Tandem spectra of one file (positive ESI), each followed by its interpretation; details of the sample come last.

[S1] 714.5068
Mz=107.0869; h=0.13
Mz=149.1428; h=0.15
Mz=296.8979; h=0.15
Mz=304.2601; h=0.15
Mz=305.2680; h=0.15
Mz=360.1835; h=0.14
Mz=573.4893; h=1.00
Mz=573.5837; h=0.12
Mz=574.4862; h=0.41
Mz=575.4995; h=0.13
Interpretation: Lipid: PE 34:3 (C39H72NO8P, [M+H]+). Sum composition; the individual chains are not resolved. Retention time: 13.2 min.
Peak formulas, by exact mass: 574.4862 C36H64NO4+; 573.4893 C37H65O4+; 305.2680 C17H37O4+

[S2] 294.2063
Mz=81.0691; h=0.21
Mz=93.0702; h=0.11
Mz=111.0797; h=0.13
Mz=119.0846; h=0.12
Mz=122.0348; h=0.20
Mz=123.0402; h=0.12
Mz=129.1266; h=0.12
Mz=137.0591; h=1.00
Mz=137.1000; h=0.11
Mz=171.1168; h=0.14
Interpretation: Composition C17H28NO3+; not identified further. Likely class: Phenols. Estimated probability 1.00. Retention time: 5.8 min.
Peak formulas, by exact mass: 137.0591 C8H9O2+; 129.1266 C8H17O+; 111.0797 C7H11O+; 93.0702 C7H9+; 81.0691 C6H9+

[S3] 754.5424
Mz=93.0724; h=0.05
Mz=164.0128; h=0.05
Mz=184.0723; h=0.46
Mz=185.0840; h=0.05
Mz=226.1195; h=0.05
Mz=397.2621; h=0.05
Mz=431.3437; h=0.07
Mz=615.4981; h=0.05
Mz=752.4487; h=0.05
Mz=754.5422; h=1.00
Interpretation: Fragments are those of a phosphatidylcholine. Mass fits PC 34:4, C42H76NO8P, as [M+H]+. Retention time: 9.9 min.
Peak formulas, by exact mass: 754.5422 C42H77NO8P+ precursor; 615.4981 C39H67O5+; 397.2621 C25H35NO3+•; 226.1195 C8H21NO4P+; 185.0840 C12H11NO+•

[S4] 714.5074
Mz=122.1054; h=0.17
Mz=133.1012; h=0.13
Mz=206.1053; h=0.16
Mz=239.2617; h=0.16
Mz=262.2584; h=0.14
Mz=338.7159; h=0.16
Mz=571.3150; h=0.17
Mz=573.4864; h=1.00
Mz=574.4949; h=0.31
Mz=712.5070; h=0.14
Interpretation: phosphatidylethanolamine; PE 34:3; C39H72NO8P; [M+H]+. Retention time: 12.8 min.
Peak formulas, by exact mass: 574.4949 C33H69NO4P+; 573.4864 C37H65O4+; 133.1012 C10H13+

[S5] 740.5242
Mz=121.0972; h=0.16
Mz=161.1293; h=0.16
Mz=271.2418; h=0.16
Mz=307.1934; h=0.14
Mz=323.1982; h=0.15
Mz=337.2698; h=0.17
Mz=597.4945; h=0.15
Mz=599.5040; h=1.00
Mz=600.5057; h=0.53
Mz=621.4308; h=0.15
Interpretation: Fragments are those of a phosphatidylethanolamine. Mass fits PE 36:4, C41H74NO8P, as [M+H]+. Retention time: 12.4 min.
Peak formulas, by exact mass: 621.4308 C36H62O6P+; 599.5040 C39H67O4+; 323.1982 C15H32O5P+; 307.1934 C21H25NO+•; 271.2418 C20H31+

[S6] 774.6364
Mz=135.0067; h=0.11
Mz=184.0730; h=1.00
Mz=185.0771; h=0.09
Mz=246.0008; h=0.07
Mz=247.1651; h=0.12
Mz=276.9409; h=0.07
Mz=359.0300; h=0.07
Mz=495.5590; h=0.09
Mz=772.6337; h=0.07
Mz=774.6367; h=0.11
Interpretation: Lipid: PC O-36:1 (C44H88NO7P, [M+H]+). Sum composition; the individual chains are not resolved. Retention time: 13.2 min.
Peak formulas, by exact mass: 184.0730 C5H15NO4P+

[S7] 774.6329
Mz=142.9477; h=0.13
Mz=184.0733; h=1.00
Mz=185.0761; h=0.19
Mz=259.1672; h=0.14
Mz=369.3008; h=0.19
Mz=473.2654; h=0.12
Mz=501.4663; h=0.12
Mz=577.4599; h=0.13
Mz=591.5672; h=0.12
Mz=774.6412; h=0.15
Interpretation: Lipid: PC O-36:1 (C44H88NO7P, [M+H]+). Retention time: 8.1 min.
Peak formulas, by exact mass: 774.6412 C44H89NO7P+ precursor; 577.4599 C32H66O6P+; 369.3008 C22H41O4+; 184.0733 C5H15NO4P+

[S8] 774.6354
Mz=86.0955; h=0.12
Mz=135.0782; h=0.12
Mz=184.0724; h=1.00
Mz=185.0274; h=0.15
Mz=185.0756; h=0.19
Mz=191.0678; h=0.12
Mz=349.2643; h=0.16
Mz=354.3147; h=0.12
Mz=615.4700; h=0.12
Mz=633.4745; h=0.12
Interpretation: [M+H]+ of PC O-36:1, C44H88NO7P (rule-based lipid annotation). Sum composition; the individual chains are not resolved. Retention time: 8.4 min.
Peak formulas, by exact mass: 354.3147 C25H40N+; 184.0724 C9H12O4+•

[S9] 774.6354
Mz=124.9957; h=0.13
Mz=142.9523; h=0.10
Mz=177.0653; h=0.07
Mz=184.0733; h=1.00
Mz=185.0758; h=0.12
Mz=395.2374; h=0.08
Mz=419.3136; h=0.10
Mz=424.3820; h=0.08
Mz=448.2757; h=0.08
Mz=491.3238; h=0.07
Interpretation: Lipid: PC O-36:1 (C44H88NO7P, [M+H]+). Sum composition; the individual chains are not resolved. Retention time: 8.5 min.
Peak formulas, by exact mass: 184.0733 C5H15NO4P+; 142.9523 C4O4P+

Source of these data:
Species named by the depositors: Homo sapiens
Instrument: maXis
Food sample: FF13
Material: fermented food
Project: CF Sputum vs. Food
Keywords: sputum
